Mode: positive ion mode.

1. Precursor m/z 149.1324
149.1325 [1.00] C11H17+ (precursor)
126.0550 [0.14]
121.1011 [0.26] C9H13+ loss of C2H4
121.0651 [0.03]
108.0889 [0.03]
108.0441 [0.08]
107.0855 [0.56] C8H11+ loss of C3H6
105.0699 [0.05] C8H9+ loss of C3H8
105.0333 [0.06]
95.0854 [0.05] C7H11+ loss of C4H6
95.0491 [0.04]
94.0731 [0.03]
93.0699 [0.67] C7H9+ loss of C4H8
91.0541 [0.07] C7H7+ loss of C4H10
90.0372 [0.04]
86.0600 [0.51]
83.0855 [0.03] C6H11+ loss of C5H6
81.0700 [0.41] C6H9+ loss of C5H8
79.0544 [0.32] C6H7+ loss of C5H10
69.0701 [0.09] C5H9+ loss of C6H8
67.0545 [0.14] C5H7+ loss of C6H10
59.0496 [0.04]
Interpretation: The ion is C11H17+. Eluted at 3.3 min.

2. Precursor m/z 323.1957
323.1974 [0.88] C17H27N2O4+ (precursor)
264.1227 [0.62] C14H18NO4+ loss of C3H9N
263.1752 [0.12] C15H23N2O2+ loss of C2H4O2
182.1177 [0.08] C10H16NO2+
181.1051 [0.05]
180.1018 [1.00] C10H14NO2+
168.1018 [0.06] C9H14NO2+
163.0753 [0.06] C10H11O2+
152.1069 [0.46] C9H14NO+
148.0755 [0.06] C9H10NO+
144.1019 [0.33] C7H14NO2+
126.0220 [0.08]
125.1154 [0.04]
124.1120 [0.50] C8H14N+
122.0965 [0.04]
114.0663 [0.04]
108.0806 [0.05] C7H10N+
95.0853 [0.04] C7H11+
95.0491 [0.10] C6H7O+
93.0699 [0.14] C7H9+
85.0285 [0.38] C4H5O2+
60.0812 [0.15] C3H10N+
Interpretation: C17H27N2O4+; most likely C17H26N2O4 as [M+H]+. No structure assigned. Eluted at 3.3 min.
Ranked candidates for C17H26N2O4 [M+H]+: 0.17 CCCCc1ccc(C(=O)OC(CC(=O)[O-])C[N+](C)(C)C)nc1 (in silico) | 0.83 something else

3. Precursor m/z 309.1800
309.1785 [0.07] C16H25N2O4+ (precursor)
291.1697 [0.23] C16H23N2O3+ loss of H2O
291.1234 [0.13]
273.1117 [0.05]
251.0911 [0.04]
231.0652 [0.09]
203.0703 [0.11]
187.1328 [0.04] C10H19O3+
166.0864 [0.12] C9H12NO2+
149.0601 [0.05] C9H9O2+
142.1308 [0.12]
141.1273 [0.68] C9H17O+
130.0499 [0.07] C5H8NO3+
126.0913 [0.35] C7H12NO+
124.1202 [0.15]
123.1168 [1.00] C9H15+
85.0285 [0.25] C4H5O2+
83.0856 [0.20] C6H11+
82.0737 [0.04]
81.0700 [0.60] C6H9+
67.0546 [0.22] C5H7+
55.0547 [0.09] C4H7+
Interpretation: Tentative composition C16H25N2O4+. Eluted at 3.3 min.

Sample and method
Organism or sample type: Homo sapiens
Mass spectrometer: Q Exactive
Study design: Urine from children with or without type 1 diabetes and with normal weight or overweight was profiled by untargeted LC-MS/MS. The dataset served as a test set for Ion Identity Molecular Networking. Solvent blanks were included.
Sample: clinical group: no diabetes, overweight; material: urine; method: C18 RP-UHPLC, positive mode, Q Exactive
Data set: IIN - Seed Urine Data
Keywords: Urine, Diabetes, Human
Accession: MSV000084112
